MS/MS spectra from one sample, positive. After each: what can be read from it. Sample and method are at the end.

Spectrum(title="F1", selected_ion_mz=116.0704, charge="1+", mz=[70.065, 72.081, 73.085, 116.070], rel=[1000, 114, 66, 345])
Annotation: Best structure, with high confidence: Proline, O=C(O)C1CCCN1 (C5H9NO2, [M+H]+). Class: Carboxylic acids and derivatives. Confidence 0.96. It comes off at 6.8 min. CE 50.
Chance of each structure for C5H9NO2 [M+H]+: Proline, O=C(O)C1CCCN1 96%; other 4%
Annotated peaks: 70.065 C4H8N+ pyrrolinium (proline/pyrrolidine immonium); 72.081 C4H10N+ loss of CO2; 116.070 C5H10NO2+ (precursor)

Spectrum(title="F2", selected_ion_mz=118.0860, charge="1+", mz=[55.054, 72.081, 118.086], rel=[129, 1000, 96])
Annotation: Ion formula C5H12NO2+; adduct and structure open. Class: Carboxylic acids and derivatives. Confidence 1.00. It comes off at 6.8 min. CE 50.
Annotated peaks: 55.054 C4H7+ loss of CH5NO2; 72.081 C4H10N+ loss of CH2O2; 118.086 C5H12NO2+ (precursor)

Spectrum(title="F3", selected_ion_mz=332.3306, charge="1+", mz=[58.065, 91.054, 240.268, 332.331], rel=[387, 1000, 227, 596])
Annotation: [M]+ of C23H42N: Benzyl-dimethyl-tetradecylammonium, CCCCCCCCCCCCCC[N+](C)(C)Cc1ccccc1, or an isomer much like it. Class: Benzene and substituted derivatives. Confidence 0.97. It comes off at 6.8 min. CE 50.
Chance of each structure for C23H42N [M]+: Benzyl-dimethyl-tetradecylammonium, CCCCCCCCCCCCCC[N+](C)(C)Cc1ccccc1 97%; other 3%
Annotated peaks: 58.065 C3H8N+; 91.054 C7H7+; 240.268 C16H34N+ loss of C7H8; 332.331 C23H42N+ (precursor)

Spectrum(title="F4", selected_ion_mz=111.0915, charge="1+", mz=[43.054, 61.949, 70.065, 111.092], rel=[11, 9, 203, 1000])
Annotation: Ion formula C6H11N2+; adduct and structure open. Confidence 0.99. It comes off at 6.8 min. CE 50.
Annotated peaks: 43.054 C3H7+ loss of C3H4N2; 70.065 C4H8N+ loss of C2H3N; 111.092 C6H11N2+ (precursor)

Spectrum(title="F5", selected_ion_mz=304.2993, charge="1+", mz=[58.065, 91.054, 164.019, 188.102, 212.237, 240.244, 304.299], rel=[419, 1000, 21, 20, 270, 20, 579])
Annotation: Ion formula C21H38N+; adduct and structure open. Class: Benzene and substituted derivatives. Confidence 1.00. It comes off at 6.9 min. CE 50.
Annotated peaks: 58.065 C3H8N+; 91.054 C7H7+; 212.237 C14H30N+ loss of C7H8; 304.299 C21H38N+ (precursor)

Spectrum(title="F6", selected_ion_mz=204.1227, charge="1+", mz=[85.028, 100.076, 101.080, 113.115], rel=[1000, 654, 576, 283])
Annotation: Ion formula C9H18NO4+; adduct and structure open. Confidence 1.00. It comes off at 6.9 min. CE 50.
Annotated peaks: 85.028 C4H5O2+; 100.076 C5H10NO+

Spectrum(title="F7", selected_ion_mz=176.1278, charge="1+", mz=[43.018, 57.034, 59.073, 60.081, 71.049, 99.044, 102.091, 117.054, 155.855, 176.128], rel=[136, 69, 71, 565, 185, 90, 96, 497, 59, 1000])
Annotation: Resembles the [M+H]+ spectrum of Carnitine (C[N+](C)(C)CC(O)CC(=O)[O-], m/z 162.1125); the precursor differs by +CH2. (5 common, 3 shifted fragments) That gives C8H17NO3 ([M+H]+). Probably one more CH2 (methylated form or homolog); the site is not known. The formula is firmer than the structure. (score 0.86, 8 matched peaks). It comes off at 6.9 min. CE 50.
Annotated peaks: 43.018 C2H3O+; 57.034 C3H5O+; 60.081 C3H10N+; 71.049 C4H7O+; 99.044 C5H7O2+ loss of C3H11NO; 102.091 C5H12NO+ loss of C3H6O2; 117.054 C5H9O3+ loss of C3H9N; 176.128 C8H18NO3+ (precursor)

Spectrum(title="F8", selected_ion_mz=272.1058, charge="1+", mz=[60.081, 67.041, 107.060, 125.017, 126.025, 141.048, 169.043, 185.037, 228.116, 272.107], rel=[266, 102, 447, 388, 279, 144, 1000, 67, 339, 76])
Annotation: Ion formula C11H18N3O3S+; adduct and structure open. Class: Carboxylic acids and derivatives. Confidence 1.00. It comes off at 6.9 min. CE 50.
Annotated peaks: 60.081 C3H10N+; 107.060 C6H7N2+; 125.017 C5H5N2S+; 126.025 C5H6N2S+•; 141.048 C6H9N2S+; 169.043 C7H9N2OS+; 185.037 C7H9N2O2S+ loss of C4H9NO; 228.116 C10H18N3OS+ loss of CO2; 272.107 C11H18N3O3S+ (precursor)

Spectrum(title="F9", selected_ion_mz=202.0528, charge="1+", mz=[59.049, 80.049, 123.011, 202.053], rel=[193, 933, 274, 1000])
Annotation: Ion formula C8H12NO3S+; adduct and structure open. Class: Pyridines and derivatives. Confidence 1.00. It comes off at 6.9 min. CE 50.
Chance of each structure for C8H11NO3S [M+H]+: 3-pyridin-1-ium-1-ylpropane-1-sulfonic acid, O=S(=O)([O-])CCC[n+]1ccccc1 15%; other 85%
Annotated peaks: 59.049 C3H7O+; 80.049 C5H6N+; 123.011 C3H7O3S+ loss of C5H5N; 202.053 C8H12NO3S+ (precursor)

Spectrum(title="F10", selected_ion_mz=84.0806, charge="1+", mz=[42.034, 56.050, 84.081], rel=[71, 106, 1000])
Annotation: Ion formula C5H10N+; adduct and structure open. Confidence 0.99. It comes off at 6.9 min. CE 50.
Annotated peaks: 42.034 C2H4N+ loss of C3H6; 56.050 C3H6N+ loss of C2H4; 84.081 C5H10N+ (precursor)

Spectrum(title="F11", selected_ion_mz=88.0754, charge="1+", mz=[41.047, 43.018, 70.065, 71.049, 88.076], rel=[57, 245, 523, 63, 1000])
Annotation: Ion formula C4H10NO+; adduct and structure open. Possibly formed in the source. Confidence 1.00. It comes off at 6.9 min. CE 50.
Annotated peaks: 43.018 C2H3O+ loss of C2H7N; 70.065 C4H8N+ loss of H2O; 71.049 C4H7O+ loss of NH3; 88.076 C4H10NO+ (precursor)

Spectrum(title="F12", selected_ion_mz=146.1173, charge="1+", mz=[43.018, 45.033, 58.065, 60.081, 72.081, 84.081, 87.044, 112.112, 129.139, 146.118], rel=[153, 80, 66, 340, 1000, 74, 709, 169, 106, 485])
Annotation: Ion formula C7H16NO2+; adduct and structure open. Confidence 1.00. It comes off at 6.9 min. CE 50.
Annotated peaks: 43.018 C2H3O+; 45.033 C2H5O+; 58.065 C3H8N+ loss of C4H8O2; 60.081 C3H10N+ loss of C4H6O2; 72.081 C4H10N+ loss of C3H6O2; 84.081 C5H10N+ loss of C2H6O2; 87.044 C4H7O2+ loss of C3H9N; 146.118 C7H16NO2+ (precursor)

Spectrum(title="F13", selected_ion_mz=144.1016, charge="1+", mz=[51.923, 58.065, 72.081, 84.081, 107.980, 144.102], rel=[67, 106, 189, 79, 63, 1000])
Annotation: Ion formula C7H14NO2+; adduct and structure open. Confidence 0.99. It comes off at 6.9 min. CE 50.
Annotated peaks: 58.065 C3H8N+ loss of C4H6O2; 72.081 C4H10N+ loss of C3H4O2; 84.081 C5H10N+ loss of C2H4O2; 144.102 C7H14NO2+ (precursor)

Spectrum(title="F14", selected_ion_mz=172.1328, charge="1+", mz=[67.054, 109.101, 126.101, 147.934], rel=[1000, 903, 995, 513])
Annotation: Ion formula C9H18NO2+; adduct and structure open. Class: Carboxylic acids and derivatives. Confidence 1.00. It comes off at 6.9 min. CE 50.
Annotated peaks: 67.054 C5H7+; 109.101 C8H13+ loss of CH5NO2

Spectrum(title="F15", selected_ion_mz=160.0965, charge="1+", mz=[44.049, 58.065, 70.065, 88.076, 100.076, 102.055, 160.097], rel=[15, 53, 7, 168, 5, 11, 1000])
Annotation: Ion formula C7H14NO3+; adduct and structure open. Confidence 1.00. It comes off at 6.9 min. CE 50.
Annotated peaks: 44.049 C2H6N+; 58.065 C3H8N+; 88.076 C4H10NO+ loss of C3H4O2; 102.055 C4H8NO2+ loss of C3H6O; 160.097 C7H14NO3+ (precursor)

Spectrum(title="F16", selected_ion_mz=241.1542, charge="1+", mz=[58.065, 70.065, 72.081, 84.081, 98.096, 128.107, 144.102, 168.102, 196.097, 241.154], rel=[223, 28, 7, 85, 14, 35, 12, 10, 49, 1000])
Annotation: Ion formula C12H21N2O3+; adduct and structure open. Class: Carboxylic acids and derivatives. Confidence 1.00. It comes off at 6.9 min. CE 50.
Chance of each structure: N,N-dimethyl-prolyl-proline, C[N+]1(C)CCCC1C(=O)N1CCCC1C(=O)O as [M]+ 30%; CN(C)CCC=CC(=O)N1CCCC1C(=O)O as [M+H]+ (in silico) 3%; other 67%
Annotated peaks: 58.065 C3H8N+; 70.065 C4H8N+; 84.081 C5H10N+; 98.096 C6H12N+; 128.107 C7H14NO+; 144.102 C7H14NO2+ loss of C5H7NO; 168.102 C9H14NO2+ loss of C3H7NO; 196.097 C10H14NO3+ loss of C2H7N; 241.154 C12H21N2O3+ (precursor)

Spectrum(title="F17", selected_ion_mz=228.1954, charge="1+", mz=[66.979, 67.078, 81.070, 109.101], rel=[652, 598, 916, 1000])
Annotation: Ion formula C13H26NO2+; adduct and structure open. Confidence 1.00. It comes off at 6.9 min. CE 50.
Annotated peaks: 81.070 C6H9+; 109.101 C8H13+

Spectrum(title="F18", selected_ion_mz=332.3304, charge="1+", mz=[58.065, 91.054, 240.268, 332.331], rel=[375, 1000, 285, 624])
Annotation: [M]+ of C23H42N: Benzyl-dimethyl-tetradecylammonium, CCCCCCCCCCCCCC[N+](C)(C)Cc1ccccc1, or an isomer much like it. Class: Benzene and substituted derivatives. Confidence 0.97. It comes off at 6.9 min. CE 50.
Chance of each structure for C23H42N [M]+: Benzyl-dimethyl-tetradecylammonium, CCCCCCCCCCCCCC[N+](C)(C)Cc1ccccc1 97%; other 3%
Annotated peaks: 58.065 C3H8N+; 91.054 C7H7+; 240.268 C16H34N+ loss of C7H8; 332.331 C23H42N+ (precursor)

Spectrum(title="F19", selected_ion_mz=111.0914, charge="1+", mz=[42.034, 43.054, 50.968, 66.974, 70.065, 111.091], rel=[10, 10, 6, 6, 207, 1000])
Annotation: Ion formula C6H11N2+; adduct and structure open. Confidence 0.99. It comes off at 6.9 min. CE 50.
Annotated peaks: 42.034 C2H4N+ loss of C4H7N; 43.054 C3H7+ loss of C3H4N2; 70.065 C4H8N+ loss of C2H3N; 111.091 C6H11N2+ (precursor)

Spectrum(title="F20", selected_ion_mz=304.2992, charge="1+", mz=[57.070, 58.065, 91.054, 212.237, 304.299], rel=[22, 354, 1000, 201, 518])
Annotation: Ion formula C21H38N+; adduct and structure open. Confidence 1.00. It comes off at 6.9 min. CE 50.
Annotated peaks: 58.065 C3H8N+; 91.054 C7H7+; 212.237 C14H30N+ loss of C7H8; 304.299 C21H38N+ (precursor)

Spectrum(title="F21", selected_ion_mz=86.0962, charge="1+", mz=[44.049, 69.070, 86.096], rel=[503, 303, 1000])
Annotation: Ion formula C5H12N+; adduct and structure open. Possibly formed in the source. Confidence 1.00. It comes off at 6.9 min. CE 50.
Annotated peaks: 44.049 C2H6N+ loss of C3H6; 69.070 C5H9+ loss of NH3; 86.096 C5H12N+ (precursor)

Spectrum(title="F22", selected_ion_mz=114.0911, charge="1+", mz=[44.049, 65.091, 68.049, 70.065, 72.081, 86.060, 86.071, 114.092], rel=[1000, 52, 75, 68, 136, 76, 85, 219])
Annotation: Ion formula C6H12NO+; adduct and structure open. Confidence 0.97. It comes off at 6.9 min. CE 50.
Annotated peaks: 44.049 C2H6N+ loss of C4H6O; 68.049 C4H6N+ loss of C2H6O; 70.065 C4H8N+ loss of C2H4O; 72.081 C4H10N+ loss of C2H2O; 86.060 C4H8NO+ loss of C2H4; 114.092 C6H12NO+ (precursor)

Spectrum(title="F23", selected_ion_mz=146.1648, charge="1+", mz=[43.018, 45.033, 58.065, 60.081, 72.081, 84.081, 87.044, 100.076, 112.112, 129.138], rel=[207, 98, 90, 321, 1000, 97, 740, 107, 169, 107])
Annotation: Best structure, with high confidence: spermidine, NCCCCNCCCN (C7H19N3, [M+H]+). Class: Organonitrogen compounds. Confidence 0.91. It comes off at 6.9 min. CE 50.
Chance of each structure for C7H19N3 [M+H]+: spermidine, NCCCCNCCCN 91%; other 9%
Annotated peaks: 58.065 C3H8N+ loss of C4H12N2; 60.081 C3H10N+ loss of C4H10N2; 72.081 C4H10N+ (*CCCCN); 129.138 C7H17N2+ loss of NH3

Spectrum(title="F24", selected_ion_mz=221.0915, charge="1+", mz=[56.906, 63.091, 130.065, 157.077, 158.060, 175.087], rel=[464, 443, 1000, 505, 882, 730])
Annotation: Ion C11H13N2O3+, likely [M+H]+ of C11H12N2O3; structure open. Confidence 0.91. It comes off at 6.9 min. CE 50.
Chance of each structure for C11H12N2O3 [M+H]+: Oxindolylalanine, NC(CC1C(=O)Nc2ccccc21)C(=O)O 46%; O=CC1CC2(O)c3ccccc3NC2(O)N1 11%; 5-hydroxy-l-tryptophan, NC(Cc1c[nH]c2ccc(O)cc12)C(=O)O 4%; O=C(O)C1CC2(O)c3ccccc3NC2N1 3%; other 36%
Annotated peaks: 130.065 C9H8N+ loss of C2H5NO3; 157.077 C10H9N2+ loss of CH2O2 + H2O; 158.060 C10H8NO+ loss of CH5NO2; 175.087 C10H11N2O+ loss of CH2O2

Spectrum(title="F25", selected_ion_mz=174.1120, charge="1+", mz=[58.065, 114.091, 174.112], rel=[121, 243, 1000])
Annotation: Ion formula C8H16NO3+; adduct and structure open. Confidence 0.99. It comes off at 7.0 min. CE 50.
Chance of each structure for C8H16NO3 [M]+: (4,4-dimethylmorpholin-4-ium-2-yl) acetate, CC(=O)OC1C[N+](C)(C)CCO1 15%; COC(=O)C1CC(O)C[N+]1(C)C (in silico) 3%; other 82%
Annotated peaks: 58.065 C3H8N+; 114.091 C6H12NO+ loss of C2H4O2; 174.112 C8H16NO3+ (precursor)

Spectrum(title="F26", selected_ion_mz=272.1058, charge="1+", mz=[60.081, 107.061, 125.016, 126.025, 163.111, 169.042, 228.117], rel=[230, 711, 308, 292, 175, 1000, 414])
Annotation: Ion formula C11H18N3O3S+; adduct and structure open. Class: Carboxylic acids and derivatives. Confidence 1.00. It comes off at 7.0 min. CE 50.
Annotated peaks: 60.081 C3H10N+; 107.061 C6H7N2+; 125.016 C5H5N2S+; 126.025 C5H6N2S+•; 163.111 C9H13N3+•; 169.042 C7H9N2OS+; 228.117 C10H18N3OS+ loss of CO2

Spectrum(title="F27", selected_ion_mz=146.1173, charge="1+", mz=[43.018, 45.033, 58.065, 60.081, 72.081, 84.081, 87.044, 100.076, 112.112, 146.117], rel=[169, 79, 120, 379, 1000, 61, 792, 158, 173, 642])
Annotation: Ion formula C7H16NO2+; adduct and structure open. Confidence 1.00. It comes off at 7.0 min. CE 50.
Chance of each structure for C7H16NO2 [M]+: 1-carboxypropan-2-yl(trimethyl)azanium, CC(CC(=O)O)[N+](C)(C)C 26%; 2-carboxypropyl(trimethyl)azanium, CC(C[N+](C)(C)C)C(=O)O 5%; Deoxycarnitine, C[N+](C)(C)CCCC(=O)O 5%; (2-hydroxy-3-oxobutyl)-trimethylazanium, CC(=O)C(O)C[N+](C)(C)C 4%; 1-acetyloxyethyl(trimethyl)azanium, CC(=O)OC(C)[N+](C)(C)C 4%; other 56%
Annotated peaks: 43.018 C2H3O+; 45.033 C2H5O+; 58.065 C3H8N+ loss of C4H8O2; 60.081 C3H10N+ loss of C4H6O2; 72.081 C4H10N+ loss of C3H6O2; 84.081 C5H10N+ loss of C2H6O2; 87.044 C4H7O2+ loss of C3H9N; 100.076 C5H10NO+ loss of C2H6O; 146.117 C7H16NO2+ (precursor)

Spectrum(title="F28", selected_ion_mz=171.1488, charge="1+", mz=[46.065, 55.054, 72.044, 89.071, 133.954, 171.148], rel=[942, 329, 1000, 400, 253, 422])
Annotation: Ion C9H19N2O+, likely [M+H]+ of C9H18N2O; structure open. Class: Organic carbonic acids and derivatives. Confidence 0.99. It comes off at 7.0 min. CE 50.
Chance of each structure for C9H18N2O [M+H]+: 3-Cyclohexyl-1,1-dimethylurea, CN(C)C(=O)NC1CCCCC1 31%; other 69%
Annotated peaks: 46.065 C2H8N+; 55.054 C4H7+; 72.044 C3H6NO+ loss of C6H13N; 89.071 C3H9N2O+ loss of C6H10; 171.148 C9H19N2O+ (precursor)

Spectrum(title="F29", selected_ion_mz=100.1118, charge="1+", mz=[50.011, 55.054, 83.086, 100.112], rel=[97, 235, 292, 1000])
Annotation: Ion formula C6H14N+; adduct and structure open. Confidence 1.00. It comes off at 7.0 min. CE 50.
Annotated peaks: 55.054 C4H7+ loss of C2H7N; 83.086 C6H11+ loss of NH3; 100.112 C6H14N+ (precursor)

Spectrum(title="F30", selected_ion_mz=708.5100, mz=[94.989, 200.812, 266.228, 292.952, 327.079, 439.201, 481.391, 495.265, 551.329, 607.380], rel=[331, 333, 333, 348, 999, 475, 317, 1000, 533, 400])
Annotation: Unassigned. It comes off at 7.0 min. CE 50.

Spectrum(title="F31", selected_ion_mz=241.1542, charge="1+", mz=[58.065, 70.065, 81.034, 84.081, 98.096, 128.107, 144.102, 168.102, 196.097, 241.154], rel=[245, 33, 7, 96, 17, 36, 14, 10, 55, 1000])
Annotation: Ion formula C12H21N2O3+; adduct and structure open. Class: Carboxylic acids and derivatives. Confidence 1.00. It comes off at 7.0 min. CE 50.
Chance of each structure: N,N-dimethyl-prolyl-proline, C[N+]1(C)CCCC1C(=O)N1CCCC1C(=O)O as [M]+ 30%; CN(C)CCC=CC(=O)N1CCCC1C(=O)O as [M+H]+ (in silico) 3%; other 67%
Annotated peaks: 58.065 C3H8N+; 70.065 C4H8N+; 84.081 C5H10N+; 98.096 C6H12N+; 128.107 C7H14NO+; 144.102 C7H14NO2+ loss of C5H7NO; 168.102 C9H14NO2+ loss of C3H7NO; 196.097 C10H14NO3+ loss of C2H7N; 241.154 C12H21N2O3+ (precursor)

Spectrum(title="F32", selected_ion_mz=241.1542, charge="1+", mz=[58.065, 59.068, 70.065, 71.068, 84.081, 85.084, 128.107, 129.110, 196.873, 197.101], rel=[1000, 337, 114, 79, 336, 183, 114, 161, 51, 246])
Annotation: Ion formula C12H21N2O3+; adduct and structure open. Confidence 0.99. It comes off at 7.0 min. CE 50.
Chance of each structure for C12H17NO3 [M+NH4]+: Ethamivan, CCN(CC)C(=O)c1ccc(O)c(OC)c1 15%; other 85%
Annotated peaks: 58.065 C3H8N+; 70.065 C4H8N+; 84.081 C5H10N+; 128.107 C7H14NO+

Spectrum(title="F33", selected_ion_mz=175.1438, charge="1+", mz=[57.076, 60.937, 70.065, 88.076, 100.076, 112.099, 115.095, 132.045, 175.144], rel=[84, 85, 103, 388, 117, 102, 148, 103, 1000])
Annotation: Ion formula C8H19N2O2+; adduct and structure open. Confidence 1.00. It comes off at 7.0 min. CE 50.
Annotated peaks: 70.065 C4H8N+; 88.076 C4H10NO+ loss of C4H9NO; 100.076 C5H10NO+ loss of C3H9NO; 175.144 C8H19N2O2+ (precursor)

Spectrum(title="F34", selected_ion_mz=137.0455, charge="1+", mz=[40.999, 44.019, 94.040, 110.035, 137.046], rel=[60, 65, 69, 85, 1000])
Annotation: Ion C5H5N4O+, likely [M+H]+ of C5H4N4O; structure open. Confidence 0.91. It comes off at 7.0 min. CE 50.
Chance of each structure for C5H4N4O [M+H]+: Allopurinol, Oc1ncnc2n[nH]cc12 43%; Hypoxanthine, Oc1ncnc2nc[nH]c12 4%; other 53%
Annotated peaks: 94.040 C4H4N3+ loss of HNCO; 110.035 C4H4N3O+ loss of HCN; 137.046 C5H5N4O+ (precursor)

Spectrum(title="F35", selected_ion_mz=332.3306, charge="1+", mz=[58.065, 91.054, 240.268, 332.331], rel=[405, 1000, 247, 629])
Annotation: [M]+ of C23H42N: Benzyl-dimethyl-tetradecylammonium, CCCCCCCCCCCCCC[N+](C)(C)Cc1ccccc1, or an isomer much like it. Class: Benzene and substituted derivatives. Confidence 0.97. It comes off at 7.0 min. CE 50.
Chance of each structure for C23H42N [M]+: Benzyl-dimethyl-tetradecylammonium, CCCCCCCCCCCCCC[N+](C)(C)Cc1ccccc1 97%; other 3%
Annotated peaks: 58.065 C3H8N+; 91.054 C7H7+; 240.268 C16H34N+ loss of C7H8; 332.331 C23H42N+ (precursor)

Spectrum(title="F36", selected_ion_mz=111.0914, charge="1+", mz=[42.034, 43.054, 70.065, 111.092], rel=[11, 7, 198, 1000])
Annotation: Ion formula C6H11N2+; adduct and structure open. Confidence 0.99. It comes off at 7.0 min. CE 50.
Annotated peaks: 42.034 C2H4N+ loss of C4H7N; 70.065 C4H8N+ loss of C2H3N; 111.092 C6H11N2+ (precursor)

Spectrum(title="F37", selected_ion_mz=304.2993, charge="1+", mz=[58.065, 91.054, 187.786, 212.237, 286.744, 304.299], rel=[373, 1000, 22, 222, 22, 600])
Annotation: Ion formula C21H38N+; adduct and structure open. Class: Benzene and substituted derivatives. Confidence 1.00. It comes off at 7.0 min. CE 50.
Annotated peaks: 58.065 C3H8N+; 91.054 C7H7+; 212.237 C14H30N+ loss of C7H8; 304.299 C21H38N+ (precursor)

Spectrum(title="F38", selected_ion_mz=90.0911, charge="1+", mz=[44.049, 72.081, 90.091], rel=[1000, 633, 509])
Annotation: Ion C4H12NO+, likely [M+H]+ of C4H11NO; structure open. Confidence 0.99. It comes off at 7.0 min. CE 50.
Chance of each structure for C4H11NO [M+H]+: 2-(ethylamino)ethanol, CCNCCO 27%; Dimethylethanolamine, CN(C)CCO 25%; 3-(methylamino)propan-1-ol, CNCCCO 5%; other 43%
Annotated peaks: 44.049 C2H6N+ loss of C2H6O; 72.081 C4H10N+ loss of H2O; 90.091 C4H12NO+ (precursor)

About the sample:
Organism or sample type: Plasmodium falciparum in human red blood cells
Mass spectrometer: Thermo Orbitrap Exploris 240
Sample: material: red blood cells; dose: 41 µM; strain: PfD7-GFP; time: 8 h; health: infected; chromatography: HILIC; Atlantis Premier BEH Z-HILIC (100 x 2.1mm, 1.7um)
Title: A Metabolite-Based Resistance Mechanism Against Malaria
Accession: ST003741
